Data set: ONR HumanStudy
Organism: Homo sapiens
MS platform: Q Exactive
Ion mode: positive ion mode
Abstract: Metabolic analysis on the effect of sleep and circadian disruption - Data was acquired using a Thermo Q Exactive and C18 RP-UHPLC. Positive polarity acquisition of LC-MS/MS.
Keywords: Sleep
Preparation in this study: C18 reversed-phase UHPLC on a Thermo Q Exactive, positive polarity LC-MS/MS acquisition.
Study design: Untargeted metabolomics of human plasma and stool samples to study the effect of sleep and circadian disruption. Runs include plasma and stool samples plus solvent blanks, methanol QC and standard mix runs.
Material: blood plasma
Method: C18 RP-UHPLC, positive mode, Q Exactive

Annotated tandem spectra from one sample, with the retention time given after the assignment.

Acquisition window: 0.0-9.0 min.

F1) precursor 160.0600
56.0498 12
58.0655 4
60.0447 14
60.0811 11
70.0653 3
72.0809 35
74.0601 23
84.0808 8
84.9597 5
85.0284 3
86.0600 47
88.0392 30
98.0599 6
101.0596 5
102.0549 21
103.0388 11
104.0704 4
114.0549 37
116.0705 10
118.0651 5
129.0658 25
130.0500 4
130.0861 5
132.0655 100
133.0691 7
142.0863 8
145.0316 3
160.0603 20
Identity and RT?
Ion formula probably C6H10NO4+. Possibly formed in the source. (p = 0.65). Retention 23 s.

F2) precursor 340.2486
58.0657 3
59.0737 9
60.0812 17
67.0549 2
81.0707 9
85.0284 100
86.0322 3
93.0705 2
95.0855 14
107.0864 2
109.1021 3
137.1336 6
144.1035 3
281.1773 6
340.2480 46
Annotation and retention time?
Lipid: CAR 12:2 (C19H33NO4, [M+H]+). Double-bond position and branching are not determined. Retention 240 s.

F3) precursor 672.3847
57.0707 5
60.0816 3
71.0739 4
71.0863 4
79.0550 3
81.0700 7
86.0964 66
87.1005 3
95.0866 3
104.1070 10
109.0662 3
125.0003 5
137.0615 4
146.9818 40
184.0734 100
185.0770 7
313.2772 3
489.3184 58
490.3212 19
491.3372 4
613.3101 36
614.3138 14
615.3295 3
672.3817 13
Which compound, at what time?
Ion formula C32H60NNaO10P+; adduct and structure open. Likely class: Glycerophospholipids. (p = 0.99). Retention 313 s.

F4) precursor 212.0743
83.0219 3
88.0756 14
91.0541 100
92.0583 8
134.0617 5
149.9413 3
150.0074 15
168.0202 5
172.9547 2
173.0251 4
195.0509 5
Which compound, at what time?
Likely formula C10H13NO2S ([M+H]+, ion C10H14NO2S+). (p = 0.95). Retention 78 s.
Chance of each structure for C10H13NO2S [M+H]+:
S-Benzyl-cysteine, NC(CSCc1ccccc1)C(=O)O (12%)
2-(benzylamino)-3-sulfanylpropanoic acid, O=C(O)C(CS)NCc1ccccc1 (3%)
not listed (85%)

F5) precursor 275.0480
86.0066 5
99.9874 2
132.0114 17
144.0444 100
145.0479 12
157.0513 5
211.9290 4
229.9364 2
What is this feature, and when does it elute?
Likely formula C13H10N2O3S ([M+H]+, ion C13H11N2O3S+). (p = 0.97). Retention 200 s.
Chance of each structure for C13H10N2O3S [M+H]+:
Indolokine A4, O=C(C1=NC(C(=O)O)CS1)c1c[nH]c2ccccc12 (49%)
not listed (51%)

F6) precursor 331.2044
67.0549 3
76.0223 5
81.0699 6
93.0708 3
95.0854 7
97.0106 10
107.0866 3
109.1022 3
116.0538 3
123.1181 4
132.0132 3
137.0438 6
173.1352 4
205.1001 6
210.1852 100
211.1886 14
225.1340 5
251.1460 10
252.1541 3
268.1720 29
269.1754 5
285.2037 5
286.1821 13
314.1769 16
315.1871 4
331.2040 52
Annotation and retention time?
Ion formula C16H31N2O3S+; adduct and structure open. (p = 0.96). Retention 184 s.

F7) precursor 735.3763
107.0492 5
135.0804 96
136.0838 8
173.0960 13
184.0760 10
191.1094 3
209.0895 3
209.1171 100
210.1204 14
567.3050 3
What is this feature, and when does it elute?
Ion formula C42H55O11+; adduct and structure open. Likely class: Benzene and substituted derivatives. (p = 0.96). Retention 271 s.

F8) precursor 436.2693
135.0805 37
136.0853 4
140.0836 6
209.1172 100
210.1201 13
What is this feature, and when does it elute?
Likely formula C24H34O6 ([M+NH4]+, ion C24H38NO6+). (p = 0.97). Retention 262 s.
Chance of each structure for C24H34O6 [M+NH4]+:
CC(C)OCC(O)COc1ccc(C(C)(C)c2ccc(OCC(O)CO)cc2)cc1 (45%)
not listed (55%)

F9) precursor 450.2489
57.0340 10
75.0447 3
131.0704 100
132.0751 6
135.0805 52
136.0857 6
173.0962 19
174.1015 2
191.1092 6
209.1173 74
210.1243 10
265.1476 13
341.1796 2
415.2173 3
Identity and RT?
Likely formula C24H32O7 ([M+NH4]+, ion C24H36NO7+). Likely class: Benzene and substituted derivatives. (p = 0.99). Retention 251 s.
Chance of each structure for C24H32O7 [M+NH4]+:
CCC(=O)OCC(O)COc1ccc(C(C)(C)c2ccc(OCC(O)CO)cc2)cc1 (in silico) (16%)
CC(C)(c1ccc(OCC(O)COCC(O)CO)cc1)c1ccc(OCC2CO2)cc1 (5%)
not listed (79%)

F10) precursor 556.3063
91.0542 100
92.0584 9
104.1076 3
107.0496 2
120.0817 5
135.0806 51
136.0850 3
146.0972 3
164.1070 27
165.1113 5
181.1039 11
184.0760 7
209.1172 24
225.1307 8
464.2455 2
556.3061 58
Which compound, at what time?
Ion formula C35H42NO5+; adduct and structure open. Likely class: Benzene and substituted derivatives. (p = 0.99). Retention 243 s.

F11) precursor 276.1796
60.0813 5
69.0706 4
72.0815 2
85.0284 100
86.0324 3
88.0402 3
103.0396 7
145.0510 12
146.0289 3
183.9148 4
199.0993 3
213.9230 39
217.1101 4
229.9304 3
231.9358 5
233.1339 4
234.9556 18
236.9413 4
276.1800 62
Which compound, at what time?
CAR 6:0;O, C13H25NO5, [M+H]+; acylcarnitine by its class-specific fragments. Only the carbons, unsaturation and extra oxygens of the chain are known. Retention 39 s.

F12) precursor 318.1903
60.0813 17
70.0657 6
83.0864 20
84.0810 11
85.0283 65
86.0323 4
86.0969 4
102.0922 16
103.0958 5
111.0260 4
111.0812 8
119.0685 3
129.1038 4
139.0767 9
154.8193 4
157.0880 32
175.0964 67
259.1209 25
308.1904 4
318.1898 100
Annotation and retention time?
Level 3: CAR 8:1;O2 | C15H27NO6 | [M+H]+. Retention 100 s.

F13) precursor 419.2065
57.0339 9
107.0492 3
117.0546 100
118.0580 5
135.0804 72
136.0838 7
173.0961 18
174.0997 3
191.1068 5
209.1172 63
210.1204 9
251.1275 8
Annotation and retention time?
Likely formula C23H30O7 ([M+H]+, ion C23H31O7+). (p = 0.99). Retention 233 s.
Chance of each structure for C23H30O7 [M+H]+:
CC(=O)OCC(O)COc1ccc(C(C)(C)c2ccc(OCC(O)CO)cc2)cc1 (in silico) (14%)
CC(=O)OC(CO)COc1ccc(C(C)(C)c2ccc(OCC(O)CO)cc2)cc1 (in silico) (5%)
not listed (81%)

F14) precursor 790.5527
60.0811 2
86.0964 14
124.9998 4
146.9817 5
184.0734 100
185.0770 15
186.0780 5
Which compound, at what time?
Likely formula C42H80NO10P ([M+H]+, ion C42H81NO10P+). (p = 0.94). Retention 457 s.

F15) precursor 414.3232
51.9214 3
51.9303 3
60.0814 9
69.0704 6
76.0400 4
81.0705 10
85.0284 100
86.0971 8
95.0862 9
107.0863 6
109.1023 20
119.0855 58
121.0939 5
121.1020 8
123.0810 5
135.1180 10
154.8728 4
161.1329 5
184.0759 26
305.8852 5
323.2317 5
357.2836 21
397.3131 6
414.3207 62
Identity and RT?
CAR 16:1;O, C23H43NO5, [M+H]+; acylcarnitine by its class-specific fragments. Retention 278 s.

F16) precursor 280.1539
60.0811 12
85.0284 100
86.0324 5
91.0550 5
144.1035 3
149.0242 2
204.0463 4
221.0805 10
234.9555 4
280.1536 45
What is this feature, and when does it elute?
Level 2: Phenylacetyl-carnitine | C15H22NO4 | [M]+ | C[N+](C)(C)CC(CC(=O)O)OC(=O)Cc1ccccc1. Retention 97 s.

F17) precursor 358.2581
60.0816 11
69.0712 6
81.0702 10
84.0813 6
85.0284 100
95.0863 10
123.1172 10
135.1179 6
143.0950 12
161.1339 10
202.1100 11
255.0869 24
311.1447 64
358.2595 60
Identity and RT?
acylcarnitine; CAR 12:1;O; C19H35NO5; [M+H]+. Only the carbons, unsaturation and extra oxygens of the chain are known. Retention 187 s.

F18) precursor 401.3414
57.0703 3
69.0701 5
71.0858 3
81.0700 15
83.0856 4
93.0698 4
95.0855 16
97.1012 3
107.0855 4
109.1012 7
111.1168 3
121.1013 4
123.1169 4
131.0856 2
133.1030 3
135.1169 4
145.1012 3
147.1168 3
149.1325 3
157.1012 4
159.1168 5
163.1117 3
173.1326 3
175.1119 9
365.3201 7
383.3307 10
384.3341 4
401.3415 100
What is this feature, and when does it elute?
Level 2: 7-Oxocholesterol | C27H44O2 | [M+H]+ | CC(C)CCCC(C)C1CCC2C3C(=O)C=C4CC(O)CCC4(C)C3CCC12C Stereochemistry is not determined. Retention 354 s.
